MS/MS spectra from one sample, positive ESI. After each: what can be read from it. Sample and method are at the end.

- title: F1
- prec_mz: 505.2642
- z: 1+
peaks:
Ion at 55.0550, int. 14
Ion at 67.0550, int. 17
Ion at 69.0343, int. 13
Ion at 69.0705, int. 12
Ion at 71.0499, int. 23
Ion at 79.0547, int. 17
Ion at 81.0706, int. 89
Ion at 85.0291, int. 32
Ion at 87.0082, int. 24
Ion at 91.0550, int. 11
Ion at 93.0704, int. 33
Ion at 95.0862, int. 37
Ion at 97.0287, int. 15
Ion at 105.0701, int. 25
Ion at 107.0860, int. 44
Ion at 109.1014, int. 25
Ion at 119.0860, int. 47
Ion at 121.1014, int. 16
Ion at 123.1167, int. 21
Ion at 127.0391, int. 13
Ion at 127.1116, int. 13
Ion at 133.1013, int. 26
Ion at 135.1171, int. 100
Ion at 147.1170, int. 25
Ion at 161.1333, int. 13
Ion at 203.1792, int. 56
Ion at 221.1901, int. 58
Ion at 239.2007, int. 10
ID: Likely formula C24H40O11 ([M+H]+, ion C24H41O11+). Confidence 0.92. Energy setting: 27.5.

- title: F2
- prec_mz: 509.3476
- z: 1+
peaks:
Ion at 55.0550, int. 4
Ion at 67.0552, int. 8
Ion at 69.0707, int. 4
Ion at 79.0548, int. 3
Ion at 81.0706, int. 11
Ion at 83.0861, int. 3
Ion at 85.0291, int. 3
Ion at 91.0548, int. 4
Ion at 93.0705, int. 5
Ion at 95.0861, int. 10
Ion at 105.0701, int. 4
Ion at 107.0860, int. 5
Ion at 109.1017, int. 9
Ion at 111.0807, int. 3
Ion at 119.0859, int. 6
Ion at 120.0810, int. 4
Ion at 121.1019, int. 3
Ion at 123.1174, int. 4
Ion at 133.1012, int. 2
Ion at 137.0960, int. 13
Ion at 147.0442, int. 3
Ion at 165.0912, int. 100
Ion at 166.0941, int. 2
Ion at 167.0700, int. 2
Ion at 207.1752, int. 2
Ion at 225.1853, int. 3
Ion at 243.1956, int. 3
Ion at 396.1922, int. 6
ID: Likely formula C29H48O7 ([M+H]+, ion C29H49O7+). Class: Prenol lipids. Confidence 0.92. Energy setting: 27.5.

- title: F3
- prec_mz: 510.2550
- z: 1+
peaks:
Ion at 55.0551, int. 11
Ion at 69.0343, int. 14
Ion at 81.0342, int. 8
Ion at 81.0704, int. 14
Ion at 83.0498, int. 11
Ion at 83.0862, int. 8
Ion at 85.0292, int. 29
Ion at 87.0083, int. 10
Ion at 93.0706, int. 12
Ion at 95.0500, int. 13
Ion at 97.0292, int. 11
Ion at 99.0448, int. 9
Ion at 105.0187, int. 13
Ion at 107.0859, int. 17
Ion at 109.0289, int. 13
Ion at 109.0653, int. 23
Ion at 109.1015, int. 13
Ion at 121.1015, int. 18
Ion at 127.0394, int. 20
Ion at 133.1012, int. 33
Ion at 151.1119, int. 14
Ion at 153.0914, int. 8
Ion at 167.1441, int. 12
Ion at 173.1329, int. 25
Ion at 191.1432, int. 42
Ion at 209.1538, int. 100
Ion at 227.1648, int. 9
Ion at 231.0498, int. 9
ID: Likely formula C22H36O12 ([M+NH4]+, ion C22H40NO12+). Confidence 0.93. Energy setting: 27.5.

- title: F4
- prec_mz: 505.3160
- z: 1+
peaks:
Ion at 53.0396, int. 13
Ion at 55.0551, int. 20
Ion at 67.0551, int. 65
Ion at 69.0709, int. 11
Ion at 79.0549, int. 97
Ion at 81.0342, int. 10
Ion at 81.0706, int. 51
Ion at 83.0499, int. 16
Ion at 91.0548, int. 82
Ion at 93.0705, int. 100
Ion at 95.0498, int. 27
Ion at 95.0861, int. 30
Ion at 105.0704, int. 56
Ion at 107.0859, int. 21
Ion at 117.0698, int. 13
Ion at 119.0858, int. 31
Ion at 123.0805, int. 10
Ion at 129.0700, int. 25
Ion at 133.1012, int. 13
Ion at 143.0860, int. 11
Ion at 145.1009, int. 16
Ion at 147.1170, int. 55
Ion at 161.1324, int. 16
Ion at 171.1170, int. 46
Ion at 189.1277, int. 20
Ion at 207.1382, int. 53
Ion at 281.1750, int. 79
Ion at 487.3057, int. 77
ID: The ion is C29H45O7+. Confidence 0.97. Energy setting: 27.5.

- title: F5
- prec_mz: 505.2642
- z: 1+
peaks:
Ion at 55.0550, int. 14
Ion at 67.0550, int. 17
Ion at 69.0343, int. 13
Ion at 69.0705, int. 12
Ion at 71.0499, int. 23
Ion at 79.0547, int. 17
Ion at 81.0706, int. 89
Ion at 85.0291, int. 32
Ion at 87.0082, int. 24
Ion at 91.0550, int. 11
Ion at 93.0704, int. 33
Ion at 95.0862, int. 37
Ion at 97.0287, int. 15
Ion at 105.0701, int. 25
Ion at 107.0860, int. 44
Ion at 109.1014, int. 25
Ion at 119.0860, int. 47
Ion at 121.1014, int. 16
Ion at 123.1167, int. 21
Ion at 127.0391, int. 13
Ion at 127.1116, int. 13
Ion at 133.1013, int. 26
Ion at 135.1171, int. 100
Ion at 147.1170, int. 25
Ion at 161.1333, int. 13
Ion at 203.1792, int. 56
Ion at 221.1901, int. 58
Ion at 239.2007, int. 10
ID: Likely formula C24H40O11 ([M+H]+, ion C24H41O11+). Confidence 0.92. Energy setting: 27.5.

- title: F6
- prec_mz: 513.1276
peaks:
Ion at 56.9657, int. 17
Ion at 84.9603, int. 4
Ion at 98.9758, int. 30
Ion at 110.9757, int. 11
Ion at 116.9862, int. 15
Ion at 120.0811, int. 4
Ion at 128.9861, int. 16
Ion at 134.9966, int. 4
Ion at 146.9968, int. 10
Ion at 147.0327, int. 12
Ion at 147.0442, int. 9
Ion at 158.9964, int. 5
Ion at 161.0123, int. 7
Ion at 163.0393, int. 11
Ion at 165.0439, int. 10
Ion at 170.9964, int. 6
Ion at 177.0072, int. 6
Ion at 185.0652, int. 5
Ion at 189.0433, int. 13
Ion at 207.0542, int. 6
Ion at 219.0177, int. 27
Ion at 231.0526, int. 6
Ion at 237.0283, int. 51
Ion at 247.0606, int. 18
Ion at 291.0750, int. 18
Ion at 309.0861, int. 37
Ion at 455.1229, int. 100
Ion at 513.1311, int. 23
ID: Unassigned. Energy setting: 27.5.

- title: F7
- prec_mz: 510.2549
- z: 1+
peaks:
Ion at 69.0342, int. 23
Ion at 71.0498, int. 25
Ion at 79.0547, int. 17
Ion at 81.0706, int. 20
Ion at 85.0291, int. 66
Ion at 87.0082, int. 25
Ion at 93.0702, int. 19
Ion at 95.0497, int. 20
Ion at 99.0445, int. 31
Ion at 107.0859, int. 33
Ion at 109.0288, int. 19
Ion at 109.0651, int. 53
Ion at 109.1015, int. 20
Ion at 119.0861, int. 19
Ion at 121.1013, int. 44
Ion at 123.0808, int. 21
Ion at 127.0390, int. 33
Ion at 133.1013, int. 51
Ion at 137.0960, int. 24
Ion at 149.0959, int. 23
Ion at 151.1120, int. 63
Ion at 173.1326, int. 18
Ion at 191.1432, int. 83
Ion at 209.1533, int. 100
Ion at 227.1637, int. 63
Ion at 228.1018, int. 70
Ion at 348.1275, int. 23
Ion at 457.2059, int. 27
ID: The ion is C22H40NO12+. Confidence 0.93. Energy setting: 27.5.

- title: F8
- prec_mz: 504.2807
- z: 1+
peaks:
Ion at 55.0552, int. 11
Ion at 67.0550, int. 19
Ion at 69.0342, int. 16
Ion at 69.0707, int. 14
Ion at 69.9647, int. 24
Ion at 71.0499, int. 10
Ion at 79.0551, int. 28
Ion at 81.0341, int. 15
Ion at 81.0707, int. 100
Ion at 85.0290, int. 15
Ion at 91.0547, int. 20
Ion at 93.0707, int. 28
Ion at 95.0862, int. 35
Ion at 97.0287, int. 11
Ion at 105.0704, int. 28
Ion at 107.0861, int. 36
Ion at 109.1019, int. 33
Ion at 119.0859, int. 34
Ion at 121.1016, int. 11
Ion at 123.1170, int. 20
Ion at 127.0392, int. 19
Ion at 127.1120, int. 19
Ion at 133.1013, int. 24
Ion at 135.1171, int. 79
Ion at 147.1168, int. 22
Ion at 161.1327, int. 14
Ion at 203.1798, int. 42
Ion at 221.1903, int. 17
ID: Likely formula C24H38O10 ([M+NH4]+, ion C24H42NO10+). Confidence 0.97. Energy setting: 27.5.

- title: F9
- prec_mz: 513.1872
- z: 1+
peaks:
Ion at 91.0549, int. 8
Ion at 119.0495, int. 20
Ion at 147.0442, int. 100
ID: The ion is C26H29N2O9+. Confidence 0.93. Energy setting: 27.5.

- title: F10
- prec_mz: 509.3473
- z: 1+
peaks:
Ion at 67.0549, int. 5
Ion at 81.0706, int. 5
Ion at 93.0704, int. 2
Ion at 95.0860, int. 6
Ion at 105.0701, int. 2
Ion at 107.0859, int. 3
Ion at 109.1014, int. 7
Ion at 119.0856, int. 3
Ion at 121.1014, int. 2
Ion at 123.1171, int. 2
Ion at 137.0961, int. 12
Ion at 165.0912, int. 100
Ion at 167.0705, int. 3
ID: The ion is C29H49O7+. Class: Prenol lipids. Confidence 0.97. Energy setting: 27.5.

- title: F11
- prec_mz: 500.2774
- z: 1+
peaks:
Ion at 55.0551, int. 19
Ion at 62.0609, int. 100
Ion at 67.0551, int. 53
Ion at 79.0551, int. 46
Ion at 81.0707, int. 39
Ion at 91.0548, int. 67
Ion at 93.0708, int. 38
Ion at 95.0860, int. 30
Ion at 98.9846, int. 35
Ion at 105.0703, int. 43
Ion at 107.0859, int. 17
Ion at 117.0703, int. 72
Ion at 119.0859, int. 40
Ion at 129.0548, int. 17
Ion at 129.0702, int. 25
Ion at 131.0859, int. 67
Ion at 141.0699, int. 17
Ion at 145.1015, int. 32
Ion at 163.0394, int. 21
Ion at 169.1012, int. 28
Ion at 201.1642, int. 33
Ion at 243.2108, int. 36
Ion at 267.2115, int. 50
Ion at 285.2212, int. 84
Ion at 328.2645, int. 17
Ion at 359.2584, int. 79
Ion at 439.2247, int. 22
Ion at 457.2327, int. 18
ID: [M+H]+ of LPE 20:5, C25H42NO7P (rule-based lipid annotation). Energy setting: 27.5.

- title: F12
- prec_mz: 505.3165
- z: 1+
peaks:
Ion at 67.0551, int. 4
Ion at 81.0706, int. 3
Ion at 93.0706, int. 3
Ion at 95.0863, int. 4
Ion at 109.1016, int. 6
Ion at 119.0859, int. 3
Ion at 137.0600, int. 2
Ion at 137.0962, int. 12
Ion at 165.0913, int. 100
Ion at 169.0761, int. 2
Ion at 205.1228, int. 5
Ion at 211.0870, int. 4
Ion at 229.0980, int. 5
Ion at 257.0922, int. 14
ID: The ion is C29H45O7+. Confidence 0.98. Energy setting: 27.5.

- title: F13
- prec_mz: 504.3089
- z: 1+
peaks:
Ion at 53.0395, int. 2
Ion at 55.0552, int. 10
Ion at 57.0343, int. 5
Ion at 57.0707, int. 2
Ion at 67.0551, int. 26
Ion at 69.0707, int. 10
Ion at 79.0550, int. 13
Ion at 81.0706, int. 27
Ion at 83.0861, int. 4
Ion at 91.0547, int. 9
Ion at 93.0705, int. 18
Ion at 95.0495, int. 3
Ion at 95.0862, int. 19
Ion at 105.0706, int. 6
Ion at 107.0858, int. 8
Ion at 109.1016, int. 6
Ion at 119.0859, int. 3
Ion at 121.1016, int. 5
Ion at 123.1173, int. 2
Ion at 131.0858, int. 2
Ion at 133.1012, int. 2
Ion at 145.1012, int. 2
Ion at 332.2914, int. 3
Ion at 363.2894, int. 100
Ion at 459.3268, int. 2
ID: Fragments are those of a lysophosphatidylethanolamine. Mass fits LPE 20:3, C25H46NO7P, as [M+H]+. Energy setting: 27.5.

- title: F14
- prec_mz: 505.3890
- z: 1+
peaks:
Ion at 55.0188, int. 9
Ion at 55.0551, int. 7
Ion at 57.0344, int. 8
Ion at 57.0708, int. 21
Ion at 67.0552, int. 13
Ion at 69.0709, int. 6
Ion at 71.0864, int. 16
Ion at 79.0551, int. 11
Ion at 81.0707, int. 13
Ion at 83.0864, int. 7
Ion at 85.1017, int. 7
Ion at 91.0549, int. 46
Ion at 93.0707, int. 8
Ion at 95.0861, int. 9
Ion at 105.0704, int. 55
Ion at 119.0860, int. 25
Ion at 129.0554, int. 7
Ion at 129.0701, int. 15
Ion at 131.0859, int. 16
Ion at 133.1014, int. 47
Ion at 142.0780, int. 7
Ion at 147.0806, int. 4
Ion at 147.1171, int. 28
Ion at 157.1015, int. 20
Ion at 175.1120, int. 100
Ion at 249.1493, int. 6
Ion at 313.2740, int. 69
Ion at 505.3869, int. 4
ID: The ion is C31H53O5+. Confidence 0.94. Energy setting: 27.5.

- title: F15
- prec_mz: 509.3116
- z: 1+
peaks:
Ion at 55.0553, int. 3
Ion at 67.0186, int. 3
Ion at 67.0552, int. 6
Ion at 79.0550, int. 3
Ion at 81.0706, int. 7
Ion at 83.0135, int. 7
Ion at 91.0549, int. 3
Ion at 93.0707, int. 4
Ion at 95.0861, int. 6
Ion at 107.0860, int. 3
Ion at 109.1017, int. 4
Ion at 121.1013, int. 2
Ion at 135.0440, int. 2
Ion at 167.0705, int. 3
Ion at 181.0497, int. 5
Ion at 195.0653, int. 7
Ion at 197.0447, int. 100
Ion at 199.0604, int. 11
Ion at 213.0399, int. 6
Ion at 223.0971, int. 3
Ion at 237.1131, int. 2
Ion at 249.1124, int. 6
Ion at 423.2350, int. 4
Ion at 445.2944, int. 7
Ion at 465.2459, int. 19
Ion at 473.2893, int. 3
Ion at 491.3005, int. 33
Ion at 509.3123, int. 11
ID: Tentative composition C28H45O8+. Confidence 0.57. Energy setting: 27.5.

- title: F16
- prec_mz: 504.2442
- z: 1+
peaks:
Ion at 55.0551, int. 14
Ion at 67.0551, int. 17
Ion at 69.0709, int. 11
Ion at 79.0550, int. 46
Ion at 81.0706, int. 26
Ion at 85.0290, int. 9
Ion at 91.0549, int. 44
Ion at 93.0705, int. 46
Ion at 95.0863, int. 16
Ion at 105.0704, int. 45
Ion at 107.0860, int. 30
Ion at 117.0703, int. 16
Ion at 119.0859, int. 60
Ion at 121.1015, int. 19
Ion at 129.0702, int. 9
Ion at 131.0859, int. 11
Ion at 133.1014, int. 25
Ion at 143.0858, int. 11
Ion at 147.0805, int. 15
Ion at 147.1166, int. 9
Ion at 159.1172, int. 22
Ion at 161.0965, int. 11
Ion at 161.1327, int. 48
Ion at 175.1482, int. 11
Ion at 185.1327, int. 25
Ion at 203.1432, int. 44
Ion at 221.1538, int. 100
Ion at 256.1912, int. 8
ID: Likely formula C23H34O11 ([M+NH4]+, ion C23H38NO11+). Confidence 0.98. Energy setting: 27.5.

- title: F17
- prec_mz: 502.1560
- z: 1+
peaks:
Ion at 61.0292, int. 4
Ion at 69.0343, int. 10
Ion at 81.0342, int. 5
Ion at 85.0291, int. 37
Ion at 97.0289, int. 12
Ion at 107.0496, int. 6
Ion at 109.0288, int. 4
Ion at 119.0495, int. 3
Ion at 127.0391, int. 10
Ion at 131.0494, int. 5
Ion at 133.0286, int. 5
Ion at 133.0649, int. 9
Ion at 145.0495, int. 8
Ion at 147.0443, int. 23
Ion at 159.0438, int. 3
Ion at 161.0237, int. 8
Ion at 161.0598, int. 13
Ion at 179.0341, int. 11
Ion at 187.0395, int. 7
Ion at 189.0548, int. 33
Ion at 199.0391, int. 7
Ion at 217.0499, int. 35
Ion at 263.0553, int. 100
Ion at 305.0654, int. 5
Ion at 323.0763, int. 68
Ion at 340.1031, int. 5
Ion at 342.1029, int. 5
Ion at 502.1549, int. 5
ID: Likely formula C21H24O13 ([M+NH4]+, ion C21H28NO13+). Class: Organooxygen compounds. Confidence 0.95. Energy setting: 27.5.
Candidates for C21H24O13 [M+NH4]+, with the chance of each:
7% O=C1CC(c2ccc(O)cc2)C2(O1)C(=O)OC1C(OC3OC(CO)C(O)C(O)C3O)COC12O
4% O=C1CC(c2ccc(O)cc2)C2(O1)C(=O)OC1C(O)COC12OC1OC(CO)C(O)C(O)C1O
89% none of these

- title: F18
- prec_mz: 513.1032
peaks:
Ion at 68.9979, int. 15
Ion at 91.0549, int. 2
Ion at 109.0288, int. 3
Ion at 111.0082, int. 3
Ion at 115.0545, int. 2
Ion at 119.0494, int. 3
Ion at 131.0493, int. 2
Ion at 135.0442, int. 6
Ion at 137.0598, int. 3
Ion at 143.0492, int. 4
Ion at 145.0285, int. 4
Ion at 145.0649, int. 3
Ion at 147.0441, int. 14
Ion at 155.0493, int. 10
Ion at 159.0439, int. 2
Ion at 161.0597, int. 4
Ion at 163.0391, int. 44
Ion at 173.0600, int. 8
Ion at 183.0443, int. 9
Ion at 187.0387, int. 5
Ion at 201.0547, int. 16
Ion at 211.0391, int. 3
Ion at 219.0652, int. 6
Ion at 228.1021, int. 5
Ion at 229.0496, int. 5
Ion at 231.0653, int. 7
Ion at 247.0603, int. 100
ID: No annotation. Energy setting: 27.5.

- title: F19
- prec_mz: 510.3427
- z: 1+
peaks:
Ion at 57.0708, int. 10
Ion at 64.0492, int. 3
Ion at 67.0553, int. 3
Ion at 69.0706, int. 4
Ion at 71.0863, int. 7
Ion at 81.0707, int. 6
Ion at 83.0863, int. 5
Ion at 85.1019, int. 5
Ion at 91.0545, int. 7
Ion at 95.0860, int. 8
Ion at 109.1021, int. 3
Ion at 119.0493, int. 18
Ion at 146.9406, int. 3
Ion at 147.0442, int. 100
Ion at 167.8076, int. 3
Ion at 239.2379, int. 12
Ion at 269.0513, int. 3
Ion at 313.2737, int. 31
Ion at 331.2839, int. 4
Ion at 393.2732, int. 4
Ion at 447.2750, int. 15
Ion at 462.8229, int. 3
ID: Likely formula C28H44O7 ([M+NH4]+, ion C28H48NO7+). Confidence 0.95. Energy setting: 27.5.

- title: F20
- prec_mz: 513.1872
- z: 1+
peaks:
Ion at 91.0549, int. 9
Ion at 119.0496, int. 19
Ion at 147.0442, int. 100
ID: The ion is C26H29N2O9+. Confidence 0.93. Energy setting: 27.5.

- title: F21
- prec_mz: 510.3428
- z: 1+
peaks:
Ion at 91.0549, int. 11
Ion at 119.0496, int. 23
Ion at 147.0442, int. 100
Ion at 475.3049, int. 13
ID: Likely formula C28H44O7 ([M+NH4]+, ion C28H48NO7+). Class: Cinnamic acids and derivatives. Confidence 0.99. Energy setting: 27.5.

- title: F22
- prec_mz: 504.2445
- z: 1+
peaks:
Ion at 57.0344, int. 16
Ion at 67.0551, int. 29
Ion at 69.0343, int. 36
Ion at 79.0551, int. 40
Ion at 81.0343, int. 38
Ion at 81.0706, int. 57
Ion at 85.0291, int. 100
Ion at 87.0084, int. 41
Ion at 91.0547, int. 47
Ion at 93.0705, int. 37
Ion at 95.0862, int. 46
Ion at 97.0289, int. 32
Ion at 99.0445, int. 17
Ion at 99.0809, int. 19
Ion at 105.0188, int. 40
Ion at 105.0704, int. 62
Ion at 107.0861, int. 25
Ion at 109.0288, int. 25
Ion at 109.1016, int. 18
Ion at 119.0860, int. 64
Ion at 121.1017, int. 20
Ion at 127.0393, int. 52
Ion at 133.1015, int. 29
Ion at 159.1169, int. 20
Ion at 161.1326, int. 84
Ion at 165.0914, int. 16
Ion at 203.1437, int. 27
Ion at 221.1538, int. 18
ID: Likely formula C23H34O11 ([M+NH4]+, ion C23H38NO11+). Confidence 0.96. Energy setting: 27.5.

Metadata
Organism listed for the study: Nephrolepis auriculata
Instrument: Q Exactive
Title: Reference metabolome of Nephrolepis auriculata, several tissues, redundant spectra removed
